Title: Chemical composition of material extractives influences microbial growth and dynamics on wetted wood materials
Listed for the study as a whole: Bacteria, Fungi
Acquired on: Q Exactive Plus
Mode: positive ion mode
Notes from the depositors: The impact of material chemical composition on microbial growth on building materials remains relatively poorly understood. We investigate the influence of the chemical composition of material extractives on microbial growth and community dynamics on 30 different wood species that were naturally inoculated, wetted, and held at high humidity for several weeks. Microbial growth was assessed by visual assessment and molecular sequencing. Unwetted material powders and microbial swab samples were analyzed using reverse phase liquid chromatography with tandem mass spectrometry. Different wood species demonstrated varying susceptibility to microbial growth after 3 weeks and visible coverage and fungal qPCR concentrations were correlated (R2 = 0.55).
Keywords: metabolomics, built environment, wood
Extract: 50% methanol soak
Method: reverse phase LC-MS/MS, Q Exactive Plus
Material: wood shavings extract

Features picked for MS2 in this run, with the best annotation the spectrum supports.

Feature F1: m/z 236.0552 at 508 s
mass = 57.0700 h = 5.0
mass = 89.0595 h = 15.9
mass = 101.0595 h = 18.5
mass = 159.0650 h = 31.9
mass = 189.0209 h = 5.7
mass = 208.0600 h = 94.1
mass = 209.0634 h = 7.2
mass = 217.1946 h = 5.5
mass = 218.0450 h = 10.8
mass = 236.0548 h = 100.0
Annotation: C11H10NO5+; most likely C11H9NO5 as [M+H]+. No structure assigned. (p = 0.96).
Peak assignments: 208.0600: C10H10NO4+ (CO lost); 218.0450: C11H8NO4+ (H2O lost); 236.0548: C11H10NO5+ (precursor)

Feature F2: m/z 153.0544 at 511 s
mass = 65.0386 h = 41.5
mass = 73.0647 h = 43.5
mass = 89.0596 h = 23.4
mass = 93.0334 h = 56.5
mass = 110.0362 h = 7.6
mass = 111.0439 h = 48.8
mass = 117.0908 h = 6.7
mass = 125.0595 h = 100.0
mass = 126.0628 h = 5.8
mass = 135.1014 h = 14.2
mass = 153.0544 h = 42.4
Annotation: [M+H]+ of C8H8O3. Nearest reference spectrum Vanillin, COc1cc(C=O)ccc1O; the fit is partial, so an isomer is as likely. The spectrum does not separate it from 3-Methylsalicylic acid (Cc1cccc(C(=O)O)c1O). Class: Phenols.
Peak assignments: 65.0386: C5H5+ (C3H4O3 lost); 93.0334: C6H5O+ (C2H4O2 lost); 111.0439: C6H7O2+ (C2H2O lost); 125.0595: C7H9O2+ (CO lost); 153.0544: C8H9O3+ (precursor)

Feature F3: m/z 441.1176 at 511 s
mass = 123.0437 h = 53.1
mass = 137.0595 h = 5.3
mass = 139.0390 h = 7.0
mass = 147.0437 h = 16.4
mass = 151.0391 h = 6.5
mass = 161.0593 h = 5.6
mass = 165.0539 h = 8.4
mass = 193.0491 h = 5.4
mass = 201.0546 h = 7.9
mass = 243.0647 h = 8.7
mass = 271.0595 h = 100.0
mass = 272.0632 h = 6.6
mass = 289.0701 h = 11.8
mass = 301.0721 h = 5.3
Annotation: C23H21O9+; most likely C23H20O9 as [M+H]+. No structure assigned. Class: Flavonoids. (p = 0.92).
Peak assignments: 123.0437: C7H7O2+; 137.0595: C8H9O2+; 139.0390: C7H7O3+; 147.0437: C9H7O2+; 151.0391: C8H7O3+; 161.0593: C10H9O2+; 165.0539: C9H9O3+; 193.0491: C10H9O4+; 201.0546: C12H9O3+; 243.0647: C14H11O4+; 271.0595: C15H11O5+; 289.0701: C15H13O6+

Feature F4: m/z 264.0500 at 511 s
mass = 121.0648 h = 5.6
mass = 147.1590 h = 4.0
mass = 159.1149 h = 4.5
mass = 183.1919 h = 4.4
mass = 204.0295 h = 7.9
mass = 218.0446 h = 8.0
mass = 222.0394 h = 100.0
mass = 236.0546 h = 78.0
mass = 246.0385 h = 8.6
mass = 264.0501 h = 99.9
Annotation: C12H10NO6+; most likely C12H9NO6 as [M+H]+. No structure assigned. (p = 0.95).
Peak assignments: 204.0295: C10H6NO4+ (C2H4O2 lost); 218.0446: C11H8NO4+ (CH2O2 lost); 222.0394: C10H8NO5+ (C2H2O lost); 236.0546: C11H10NO5+ (CO lost); 246.0385: C12H8NO5+ (H2O lost); 264.0501: C12H10NO6+ (precursor)

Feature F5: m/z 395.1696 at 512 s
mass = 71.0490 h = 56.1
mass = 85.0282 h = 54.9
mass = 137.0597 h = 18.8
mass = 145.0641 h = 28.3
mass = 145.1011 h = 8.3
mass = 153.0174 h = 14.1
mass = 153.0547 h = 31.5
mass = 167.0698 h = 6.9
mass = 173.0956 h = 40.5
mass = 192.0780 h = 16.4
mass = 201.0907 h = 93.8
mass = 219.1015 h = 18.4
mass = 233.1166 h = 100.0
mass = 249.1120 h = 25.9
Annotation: Composition C20H27O8+; not identified further. (p = 0.96).
Peak assignments: 71.0490: C4H7O+; 85.0282: C4H5O2+; 137.0597: C8H9O2+; 145.0641: C10H9O+; 145.1011: C11H13+; 153.0174: C7H5O4+; 153.0547: C8H9O3+; 167.0698: C9H11O3+; 173.0956: C12H13O+; 192.0780: C11H12O3+•; 201.0907: C13H13O2+; 219.1015: C13H15O3+; 233.1166: C14H17O3+; 249.1120: C14H17O4+

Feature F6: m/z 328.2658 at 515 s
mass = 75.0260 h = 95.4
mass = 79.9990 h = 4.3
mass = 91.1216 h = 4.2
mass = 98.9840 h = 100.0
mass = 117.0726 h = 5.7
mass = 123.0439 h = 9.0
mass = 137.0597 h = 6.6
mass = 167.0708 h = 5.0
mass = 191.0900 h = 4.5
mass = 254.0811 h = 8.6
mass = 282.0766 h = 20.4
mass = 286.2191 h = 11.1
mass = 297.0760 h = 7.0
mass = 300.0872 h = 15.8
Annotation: Unassigned.

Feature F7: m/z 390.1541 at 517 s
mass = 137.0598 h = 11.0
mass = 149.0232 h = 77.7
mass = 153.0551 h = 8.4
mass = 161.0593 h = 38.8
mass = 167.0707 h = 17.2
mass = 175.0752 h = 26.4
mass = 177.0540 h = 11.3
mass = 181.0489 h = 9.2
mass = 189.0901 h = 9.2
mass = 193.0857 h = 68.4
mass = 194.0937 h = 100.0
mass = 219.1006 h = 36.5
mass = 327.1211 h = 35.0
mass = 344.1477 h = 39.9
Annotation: Composition C20H24NO7+; not identified further. (p = 0.99).
Peak assignments: 137.0598: C8H9O2+; 149.0232: C8H5O3+; 153.0551: C8H9O3+; 161.0593: C10H9O2+; 167.0707: C9H11O3+; 175.0752: C11H11O2+; 177.0540: C10H9O3+; 181.0489: C9H9O4+; 189.0901: C12H13O2+; 193.0857: C11H13O3+; 194.0937: C11H14O3+•; 219.1006: C13H15O3+; 327.1211: C19H19O5+ (CH5NO2 lost); 344.1477: C19H22NO5+ (CH2O2 lost)

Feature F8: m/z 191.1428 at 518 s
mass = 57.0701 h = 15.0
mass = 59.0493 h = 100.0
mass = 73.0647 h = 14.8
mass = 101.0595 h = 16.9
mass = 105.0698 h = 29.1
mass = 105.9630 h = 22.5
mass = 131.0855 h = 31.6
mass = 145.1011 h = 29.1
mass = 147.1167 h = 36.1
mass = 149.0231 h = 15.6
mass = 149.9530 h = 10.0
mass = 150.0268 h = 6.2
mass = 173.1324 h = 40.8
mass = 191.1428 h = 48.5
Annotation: Composition C13H19O+; not identified further. (p = 0.99).
Peak assignments: 57.0701: C4H9+; 59.0493: C3H7O+; 73.0647: C4H9O+; 105.0698: C8H9+ (C5H10O lost); 131.0855: C10H11+ (C3H8O lost); 145.1011: C11H13+ (C2H6O lost); 147.1167: C11H15+ (C2H4O lost); 173.1324: C13H17+ (H2O lost); 191.1428: C13H19O+ (precursor)

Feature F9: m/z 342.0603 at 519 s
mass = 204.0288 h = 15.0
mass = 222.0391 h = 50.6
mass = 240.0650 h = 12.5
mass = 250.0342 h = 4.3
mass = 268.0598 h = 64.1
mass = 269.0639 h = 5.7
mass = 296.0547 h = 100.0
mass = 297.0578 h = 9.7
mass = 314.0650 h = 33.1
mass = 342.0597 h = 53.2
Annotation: C17H11NO7, [M+H]+: O=C(O)c1cc2cc(O)c(O)cc2c(C(=O)c2ccc(O)c(O)c2)n1 or an isomer (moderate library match).
Peak assignments: 222.0391: C10H8NO5+; 240.0650: C14H10NO3+; 250.0342: C11H8NO6+ (C6H4O lost); 268.0598: C15H10NO4+ (C2H2O3 lost); 296.0547: C16H10NO5+ (CH2O2 lost); 314.0650: C16H12NO6+ (CO lost); 342.0597: C17H12NO7+ (precursor)

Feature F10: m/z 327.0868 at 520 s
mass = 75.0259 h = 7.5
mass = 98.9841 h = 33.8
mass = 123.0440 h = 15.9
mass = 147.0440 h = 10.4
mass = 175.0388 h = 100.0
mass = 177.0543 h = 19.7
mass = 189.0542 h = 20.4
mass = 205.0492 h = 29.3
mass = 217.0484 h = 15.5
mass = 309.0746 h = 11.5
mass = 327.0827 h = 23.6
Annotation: Composition C18H15O6+; not identified further. (p = 1.00).
Peak assignments: 123.0440: C7H7O2+; 147.0440: C9H7O2+; 175.0388: C10H7O3+; 177.0543: C10H9O3+; 189.0542: C11H9O3+; 205.0492: C11H9O4+; 217.0484: C12H9O4+; 309.0746: C18H13O5+ (H2O lost); 327.0827: C18H15O6+ (precursor)

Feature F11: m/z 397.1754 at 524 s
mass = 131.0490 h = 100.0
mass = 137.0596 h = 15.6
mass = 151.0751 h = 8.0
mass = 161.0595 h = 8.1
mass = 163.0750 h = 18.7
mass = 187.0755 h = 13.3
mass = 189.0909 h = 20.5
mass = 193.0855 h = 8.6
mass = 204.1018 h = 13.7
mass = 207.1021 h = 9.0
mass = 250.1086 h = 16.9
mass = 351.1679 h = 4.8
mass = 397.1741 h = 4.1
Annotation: C22H25N2O5+; most likely C22H24N2O5 as [M+H]+. No structure assigned. (p = 0.75).
Peak assignments: 131.0490: C9H7O+; 137.0596: C8H9O2+; 151.0751: C9H11O2+; 161.0595: C10H9O2+; 163.0750: C10H11O2+; 187.0755: C12H11O2+; 189.0909: C12H13O2+; 193.0855: C11H13O3+; 204.1018: C12H14NO2+; 207.1021: C12H15O3+; 250.1086: C16H14N2O+•; 351.1679: C21H23N2O3+ (CH2O2 lost); 397.1741: C22H25N2O5+ (precursor)

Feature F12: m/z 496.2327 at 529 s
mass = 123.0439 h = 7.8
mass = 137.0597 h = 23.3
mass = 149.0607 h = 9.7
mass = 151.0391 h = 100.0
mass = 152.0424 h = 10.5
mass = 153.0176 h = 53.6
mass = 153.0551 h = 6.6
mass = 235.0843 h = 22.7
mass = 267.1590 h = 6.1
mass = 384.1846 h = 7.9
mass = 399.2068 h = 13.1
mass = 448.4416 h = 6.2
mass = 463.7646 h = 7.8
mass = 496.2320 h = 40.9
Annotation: Not annotated.

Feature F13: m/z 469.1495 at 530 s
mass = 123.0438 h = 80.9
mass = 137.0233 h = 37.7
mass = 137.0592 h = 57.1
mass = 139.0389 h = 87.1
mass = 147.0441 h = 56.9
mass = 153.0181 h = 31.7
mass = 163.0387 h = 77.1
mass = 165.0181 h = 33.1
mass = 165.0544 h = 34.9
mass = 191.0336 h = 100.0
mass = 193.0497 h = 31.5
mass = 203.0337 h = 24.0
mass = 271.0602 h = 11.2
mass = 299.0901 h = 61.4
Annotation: C25H25O9+; most likely C25H24O9 as [M+H]+. No structure assigned. Class: Flavonoids. (p = 0.93).
Peak assignments: 123.0438: C7H7O2+; 137.0233: C7H5O3+; 137.0592: C8H9O2+; 139.0389: C7H7O3+; 147.0441: C9H7O2+; 153.0181: C7H5O4+; 163.0387: C9H7O3+; 165.0181: C8H5O4+; 165.0544: C9H9O3+; 191.0336: C10H7O4+; 193.0497: C10H9O4+; 203.0337: C11H7O4+; 271.0602: C15H11O5+; 299.0901: C17H15O5+

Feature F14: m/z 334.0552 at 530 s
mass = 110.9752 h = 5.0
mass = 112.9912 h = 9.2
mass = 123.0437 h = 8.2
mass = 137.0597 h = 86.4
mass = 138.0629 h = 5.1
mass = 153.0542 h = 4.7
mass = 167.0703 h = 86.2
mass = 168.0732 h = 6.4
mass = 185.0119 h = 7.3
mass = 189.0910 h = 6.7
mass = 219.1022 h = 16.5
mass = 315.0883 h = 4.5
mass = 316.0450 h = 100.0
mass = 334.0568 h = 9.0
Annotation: Not annotated.

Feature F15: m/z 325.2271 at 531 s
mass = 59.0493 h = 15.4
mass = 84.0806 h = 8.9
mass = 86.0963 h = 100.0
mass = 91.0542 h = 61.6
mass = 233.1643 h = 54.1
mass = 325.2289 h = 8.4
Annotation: Composition C21H29N2O+; not identified further. Class: Carboxylic acids and derivatives. (p = 1.00).
Peak assignments: 59.0493: C3H7O+; 84.0806: C5H10N+; 86.0963: C5H12N+; 91.0542: C7H7+; 233.1643: C14H21N2O+ (C7H8 lost); 325.2289: C21H29N2O+ (precursor)

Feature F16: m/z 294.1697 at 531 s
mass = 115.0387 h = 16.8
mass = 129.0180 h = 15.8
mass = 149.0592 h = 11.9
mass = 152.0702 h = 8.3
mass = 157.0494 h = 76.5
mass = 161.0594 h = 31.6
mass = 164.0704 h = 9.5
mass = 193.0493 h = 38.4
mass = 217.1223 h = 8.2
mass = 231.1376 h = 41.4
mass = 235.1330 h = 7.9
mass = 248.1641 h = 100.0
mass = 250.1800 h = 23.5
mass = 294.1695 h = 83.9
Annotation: Composition C16H24NO4+; not identified further. (p = 1.00).
Peak assignments: 115.0387: C5H7O3+; 129.0180: C5H5O4+; 149.0592: C9H9O2+; 152.0702: C8H10NO2+; 157.0494: C7H9O4+; 161.0594: C10H9O2+; 164.0704: C9H10NO2+; 193.0493: C10H9O4+; 217.1223: C14H17O2+ (C2H7NO2 lost); 231.1376: C15H19O2+ (CH5NO2 lost); 235.1330: C14H19O3+ (C2H5NO lost); 248.1641: C15H22NO2+ (CH2O2 lost); 250.1800: C15H24NO2+ (CO2 lost); 294.1695: C16H24NO4+ (precursor)

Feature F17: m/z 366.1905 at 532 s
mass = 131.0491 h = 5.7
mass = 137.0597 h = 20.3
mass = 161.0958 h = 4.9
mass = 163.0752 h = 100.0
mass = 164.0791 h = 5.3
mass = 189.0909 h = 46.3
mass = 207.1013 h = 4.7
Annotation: C19H28NO6+; most likely C19H24O6 as [M+NH4]+. No structure assigned. (p = 0.97).
Peak assignments: 131.0491: C9H7O+; 137.0597: C8H9O2+; 161.0958: C11H13O+; 163.0752: C10H11O2+; 189.0909: C12H13O2+; 207.1013: C12H15O3+

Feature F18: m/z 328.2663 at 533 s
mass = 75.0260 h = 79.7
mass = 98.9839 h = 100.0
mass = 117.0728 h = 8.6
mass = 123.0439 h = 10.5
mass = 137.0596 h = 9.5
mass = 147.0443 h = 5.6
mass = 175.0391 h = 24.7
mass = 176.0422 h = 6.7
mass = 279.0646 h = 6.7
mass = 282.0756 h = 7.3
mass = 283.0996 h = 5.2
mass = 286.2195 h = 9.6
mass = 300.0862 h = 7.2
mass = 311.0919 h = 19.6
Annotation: No confident match or formula.

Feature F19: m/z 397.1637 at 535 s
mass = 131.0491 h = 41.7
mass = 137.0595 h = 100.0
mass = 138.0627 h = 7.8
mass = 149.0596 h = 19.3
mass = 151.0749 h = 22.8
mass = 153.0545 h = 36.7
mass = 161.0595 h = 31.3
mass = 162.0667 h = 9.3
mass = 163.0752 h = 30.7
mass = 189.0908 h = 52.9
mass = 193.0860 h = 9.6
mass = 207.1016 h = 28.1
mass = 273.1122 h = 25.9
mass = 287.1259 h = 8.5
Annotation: The ion is best explained as C23H25O6+.
Peak assignments: 131.0491: C9H7O+; 137.0595: C8H9O2+; 149.0596: C9H9O2+; 151.0749: C9H11O2+; 153.0545: C8H9O3+; 161.0595: C10H9O2+; 163.0752: C10H11O2+; 189.0908: C12H13O2+; 193.0860: C11H13O3+; 207.1016: C12H15O3+; 273.1122: C16H17O4+; 287.1259: C17H19O4+

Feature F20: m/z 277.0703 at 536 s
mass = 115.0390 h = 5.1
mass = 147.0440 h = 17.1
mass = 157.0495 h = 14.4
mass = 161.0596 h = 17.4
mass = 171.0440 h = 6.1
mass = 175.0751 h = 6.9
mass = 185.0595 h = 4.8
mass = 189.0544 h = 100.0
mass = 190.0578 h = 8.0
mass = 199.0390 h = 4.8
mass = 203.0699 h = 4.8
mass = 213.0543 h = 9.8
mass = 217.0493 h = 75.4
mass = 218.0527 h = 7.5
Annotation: Composition C14H13O6+; not identified further. (p = 1.00).
Peak assignments: 115.0390: C5H7O3+; 147.0440: C9H7O2+; 157.0495: C7H9O4+; 161.0596: C10H9O2+; 171.0440: C11H7O2+; 175.0751: C11H11O2+; 185.0595: C12H9O2+ (C2H4O4 lost); 189.0544: C11H9O3+ (C3H4O3 lost); 199.0390: C12H7O3+ (C2H6O3 lost); 203.0699: C12H11O3+ (C2H2O3 lost); 213.0543: C13H9O3+ (CH2O2 + H2O lost); 217.0493: C12H9O4+ (C2H4O2 lost)

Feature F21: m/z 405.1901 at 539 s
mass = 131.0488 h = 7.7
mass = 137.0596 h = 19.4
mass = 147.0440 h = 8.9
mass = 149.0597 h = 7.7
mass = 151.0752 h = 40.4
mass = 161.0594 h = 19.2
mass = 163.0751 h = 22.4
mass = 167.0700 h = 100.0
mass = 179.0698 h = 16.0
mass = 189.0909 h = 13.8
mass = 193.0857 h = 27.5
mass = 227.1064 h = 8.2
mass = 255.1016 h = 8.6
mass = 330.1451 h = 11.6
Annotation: Composition C22H29O7+; not identified further. (p = 1.00).
Peak assignments: 131.0488: C9H7O+; 137.0596: C8H9O2+; 147.0440: C9H7O2+; 149.0597: C9H9O2+; 151.0752: C9H11O2+; 161.0594: C10H9O2+; 163.0751: C10H11O2+; 167.0700: C9H11O3+; 179.0698: C10H11O3+; 189.0909: C12H13O2+; 193.0857: C11H13O3+; 227.1064: C15H15O2+; 255.1016: C16H15O3+; 330.1451: C19H22O5+•

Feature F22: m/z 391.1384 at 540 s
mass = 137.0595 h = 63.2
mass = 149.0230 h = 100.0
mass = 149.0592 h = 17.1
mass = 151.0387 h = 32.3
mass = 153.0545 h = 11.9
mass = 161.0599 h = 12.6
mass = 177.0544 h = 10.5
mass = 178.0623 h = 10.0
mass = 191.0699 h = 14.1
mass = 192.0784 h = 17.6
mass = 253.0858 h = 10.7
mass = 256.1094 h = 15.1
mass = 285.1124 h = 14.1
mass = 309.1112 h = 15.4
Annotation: C20H23O8+; most likely C20H22O8 as [M+H]+. No structure assigned. (p = 0.96).
Peak assignments: 137.0595: C8H9O2+; 149.0230: C8H5O3+; 149.0592: C9H9O2+; 151.0387: C8H7O3+; 153.0545: C8H9O3+; 161.0599: C10H9O2+; 177.0544: C10H9O3+; 191.0699: C11H11O3+; 192.0784: C11H12O3+•; 253.0858: C16H13O3+; 256.1094: C16H16O3+•; 285.1124: C17H17O4+; 309.1112: C19H17O4+ (CH6O4 lost)

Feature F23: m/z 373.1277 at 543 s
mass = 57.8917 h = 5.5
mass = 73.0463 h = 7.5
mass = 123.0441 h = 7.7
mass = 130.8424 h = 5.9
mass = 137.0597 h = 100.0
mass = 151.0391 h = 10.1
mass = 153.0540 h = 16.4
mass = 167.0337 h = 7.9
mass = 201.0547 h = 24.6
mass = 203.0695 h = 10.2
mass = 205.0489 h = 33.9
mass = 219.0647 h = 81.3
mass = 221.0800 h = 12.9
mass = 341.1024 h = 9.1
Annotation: Composition C20H21O7+; not identified further. (p = 0.95).
Peak assignments: 123.0441: C7H7O2+; 137.0597: C8H9O2+; 151.0391: C8H7O3+; 153.0540: C8H9O3+; 167.0337: C8H7O4+; 201.0547: C12H9O3+; 203.0695: C12H11O3+; 205.0489: C11H9O4+; 219.0647: C12H11O4+; 221.0800: C12H13O4+; 341.1024: C19H17O6+ (CH4O lost)

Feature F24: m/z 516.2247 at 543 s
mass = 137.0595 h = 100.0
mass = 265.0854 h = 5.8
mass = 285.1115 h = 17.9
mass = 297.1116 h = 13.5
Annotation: C27H34NO9+; most likely C27H30O9 as [M+NH4]+. No structure assigned. (p = 0.94).
Candidates for C27H30O9 [M+NH4]+, with the chance of each: COc1cc(C(CO)C(O)c2cc(OC)c3c(c2)C(CO)C(c2ccc(O)c(OC)c2)O3)ccc1O (0.45); other (0.55)
Peak assignments: 137.0595: C8H9O2+; 265.0854: C17H13O3+; 285.1115: C17H17O4+; 297.1116: C18H17O4+

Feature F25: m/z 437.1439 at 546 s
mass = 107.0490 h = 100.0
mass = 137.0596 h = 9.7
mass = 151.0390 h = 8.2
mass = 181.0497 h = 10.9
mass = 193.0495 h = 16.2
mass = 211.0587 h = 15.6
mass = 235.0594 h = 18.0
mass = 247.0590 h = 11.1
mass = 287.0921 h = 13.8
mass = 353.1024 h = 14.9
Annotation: C21H25O10+; most likely C21H24O10 as [M+H]+. No structure assigned. Class: Linear 1,3-diarylpropanoids. (p = 0.92).
Candidates for C21H24O10 [M+H]+, with the chance of each: Nothofagin, O=C(CCc1ccc(O)cc1)c1c(O)cc(O)c(C2OC(CO)C(O)C(O)C2O)c1O (0.19); other (0.81)
Peak assignments: 107.0490: C7H7O+; 137.0596: C8H9O2+; 151.0390: C8H7O3+; 181.0497: C9H9O4+; 193.0495: C10H9O4+; 211.0587: C10H11O5+; 235.0594: C12H11O5+; 247.0590: C13H11O5+; 287.0921: C16H15O5+; 353.1024: C20H17O6+ (CH8O4 lost)

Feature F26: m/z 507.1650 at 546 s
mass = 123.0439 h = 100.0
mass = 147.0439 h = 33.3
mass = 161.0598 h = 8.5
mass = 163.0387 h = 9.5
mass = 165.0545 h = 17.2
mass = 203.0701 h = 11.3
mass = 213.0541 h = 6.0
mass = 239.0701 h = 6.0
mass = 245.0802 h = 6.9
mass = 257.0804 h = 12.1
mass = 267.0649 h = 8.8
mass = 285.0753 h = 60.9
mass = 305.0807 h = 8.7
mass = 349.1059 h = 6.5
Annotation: C28H27O9+; most likely C28H26O9 as [M+H]+. No structure assigned. (p = 0.94).
Peak assignments: 123.0439: C7H7O2+; 147.0439: C9H7O2+; 161.0598: C10H9O2+; 163.0387: C9H7O3+; 165.0545: C9H9O3+; 203.0701: C12H11O3+; 213.0541: C13H9O3+; 239.0701: C15H11O3+; 245.0802: C14H13O4+; 257.0804: C15H13O4+; 267.0649: C16H11O4+; 285.0753: C16H13O5+; 305.0807: C19H13O4+; 349.1059: C21H17O5+

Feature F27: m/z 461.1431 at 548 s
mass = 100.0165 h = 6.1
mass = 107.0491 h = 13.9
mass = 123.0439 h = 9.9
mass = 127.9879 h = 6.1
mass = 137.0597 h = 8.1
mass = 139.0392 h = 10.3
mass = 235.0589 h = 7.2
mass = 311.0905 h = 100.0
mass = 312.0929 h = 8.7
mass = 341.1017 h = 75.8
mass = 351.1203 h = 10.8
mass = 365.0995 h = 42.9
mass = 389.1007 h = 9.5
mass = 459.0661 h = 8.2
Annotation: C23H25O10+; most likely C23H24O10 as [M+H]+. No structure assigned. (p = 0.93).
Peak assignments: 107.0491: C7H7O+; 123.0439: C7H7O2+; 137.0597: C8H9O2+; 139.0392: C7H7O3+; 235.0589: C12H11O5+; 311.0905: C18H15O5+; 341.1017: C19H17O6+; 351.1203: C21H19O5+; 365.0995: C21H17O6+ (C2H8O4 lost); 389.1007: C23H17O6+ (H8O4 lost)

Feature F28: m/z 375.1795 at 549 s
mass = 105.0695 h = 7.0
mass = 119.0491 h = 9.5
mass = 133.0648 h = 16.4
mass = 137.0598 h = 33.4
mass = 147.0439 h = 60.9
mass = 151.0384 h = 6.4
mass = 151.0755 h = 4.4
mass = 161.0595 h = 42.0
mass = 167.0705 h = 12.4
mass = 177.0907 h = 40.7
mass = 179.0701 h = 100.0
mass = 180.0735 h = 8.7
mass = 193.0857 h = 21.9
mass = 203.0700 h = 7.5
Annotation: Composition C21H27O6+; not identified further. (p = 0.99).
Peak assignments: 105.0695: C8H9+; 119.0491: C8H7O+; 133.0648: C9H9O+; 137.0598: C8H9O2+; 147.0439: C9H7O2+; 151.0384: C8H7O3+; 151.0755: C9H11O2+; 161.0595: C10H9O2+; 167.0705: C9H11O3+; 177.0907: C11H13O2+; 179.0701: C10H11O3+; 193.0857: C11H13O3+; 203.0700: C12H11O3+

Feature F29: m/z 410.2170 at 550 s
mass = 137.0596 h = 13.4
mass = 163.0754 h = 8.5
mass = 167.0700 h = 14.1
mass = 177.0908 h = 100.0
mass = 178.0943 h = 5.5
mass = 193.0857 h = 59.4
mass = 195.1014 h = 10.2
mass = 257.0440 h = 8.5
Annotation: C21H32NO7+; most likely C21H28O7 as [M+NH4]+. No structure assigned. (p = 0.97).
Peak assignments: 137.0596: C8H9O2+; 163.0754: C10H11O2+; 167.0700: C9H11O3+; 177.0908: C11H13O2+; 193.0857: C11H13O3+; 195.1014: C11H15O3+

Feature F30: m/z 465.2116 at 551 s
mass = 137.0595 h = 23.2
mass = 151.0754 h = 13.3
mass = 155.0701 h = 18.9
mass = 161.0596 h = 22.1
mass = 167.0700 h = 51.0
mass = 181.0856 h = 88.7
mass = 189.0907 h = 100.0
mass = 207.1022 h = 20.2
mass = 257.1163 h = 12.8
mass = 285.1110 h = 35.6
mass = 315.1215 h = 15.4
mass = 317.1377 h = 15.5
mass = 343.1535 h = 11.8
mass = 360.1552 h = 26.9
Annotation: C24H33O9+; most likely C24H32O9 as [M+H]+. No structure assigned. (p = 0.93).
Peak assignments: 137.0595: C8H9O2+; 151.0754: C9H11O2+; 155.0701: C8H11O3+; 161.0596: C10H9O2+; 167.0700: C9H11O3+; 181.0856: C10H13O3+; 189.0907: C12H13O2+; 207.1022: C12H15O3+; 257.1163: C16H17O3+; 285.1110: C17H17O4+; 315.1215: C18H19O5+; 317.1377: C18H21O5+; 343.1535: C20H23O5+; 360.1552: C20H24O6+•

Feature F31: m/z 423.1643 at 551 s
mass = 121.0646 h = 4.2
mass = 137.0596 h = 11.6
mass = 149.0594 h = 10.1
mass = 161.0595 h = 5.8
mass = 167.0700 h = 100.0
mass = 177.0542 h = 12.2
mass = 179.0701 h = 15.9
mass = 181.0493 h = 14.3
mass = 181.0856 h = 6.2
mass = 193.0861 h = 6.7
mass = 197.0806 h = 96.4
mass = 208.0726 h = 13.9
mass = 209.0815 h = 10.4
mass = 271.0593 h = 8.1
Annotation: C21H27O9+; most likely C21H26O9 as [M+H]+. No structure assigned. (p = 0.96).
Candidates for C21H26O9 [M+H]+, with the chance of each: COc1cc(C(=O)C(CO)Oc2c(OC)cc(C(C)O)cc2OC)cc(OC)c1O (in silico) (0.09); COc1cc(C(CO)C(=O)C(CO)c2cc(OC)c(O)c(OC)c2)cc(OC)c1O (0.05); COc1cc(C(O)C(CO)Oc2c(OC)cc(C(=O)CCO)cc2OC)ccc1O (0.04); other (0.82)
Peak assignments: 121.0646: C8H9O+; 137.0596: C8H9O2+; 149.0594: C9H9O2+; 161.0595: C10H9O2+; 167.0700: C9H11O3+; 177.0542: C10H9O3+; 179.0701: C10H11O3+; 181.0493: C9H9O4+; 181.0856: C10H13O3+; 193.0861: C11H13O3+; 197.0806: C10H13O4+; 208.0726: C11H12O4+•; 209.0815: C11H13O4+

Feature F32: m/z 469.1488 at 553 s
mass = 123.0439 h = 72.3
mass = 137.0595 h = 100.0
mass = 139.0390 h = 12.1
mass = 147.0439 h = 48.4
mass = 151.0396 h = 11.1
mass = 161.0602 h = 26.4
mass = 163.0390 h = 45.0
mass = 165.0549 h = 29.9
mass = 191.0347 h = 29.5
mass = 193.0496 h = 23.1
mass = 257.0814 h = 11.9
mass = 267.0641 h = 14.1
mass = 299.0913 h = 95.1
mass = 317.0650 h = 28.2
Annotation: C25H25O9+; most likely C25H24O9 as [M+H]+. No structure assigned. Class: Flavonoids. (p = 0.96).
Peak assignments: 123.0439: C7H7O2+; 137.0595: C8H9O2+; 139.0390: C7H7O3+; 147.0439: C9H7O2+; 151.0396: C8H7O3+; 161.0602: C10H9O2+; 163.0390: C9H7O3+; 165.0549: C9H9O3+; 191.0347: C10H7O4+; 193.0496: C10H9O4+; 257.0814: C15H13O4+; 267.0641: C16H11O4+; 299.0913: C17H15O5+; 317.0650: C16H13O7+

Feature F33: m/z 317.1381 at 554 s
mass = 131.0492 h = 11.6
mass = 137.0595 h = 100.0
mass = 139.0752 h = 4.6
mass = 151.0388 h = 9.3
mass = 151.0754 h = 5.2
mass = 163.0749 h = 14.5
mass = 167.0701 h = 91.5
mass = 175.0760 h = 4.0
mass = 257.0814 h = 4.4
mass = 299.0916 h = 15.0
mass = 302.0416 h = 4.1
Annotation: C18H21O5+; most likely C18H20O5 as [M+H]+. No structure assigned. (p = 0.95).
Peak assignments: 131.0492: C9H7O+; 137.0595: C8H9O2+; 139.0752: C8H11O2+; 151.0388: C8H7O3+; 151.0754: C9H11O2+; 163.0749: C10H11O2+; 167.0701: C9H11O3+; 175.0760: C11H11O2+; 257.0814: C15H13O4+ (C3H8O lost)
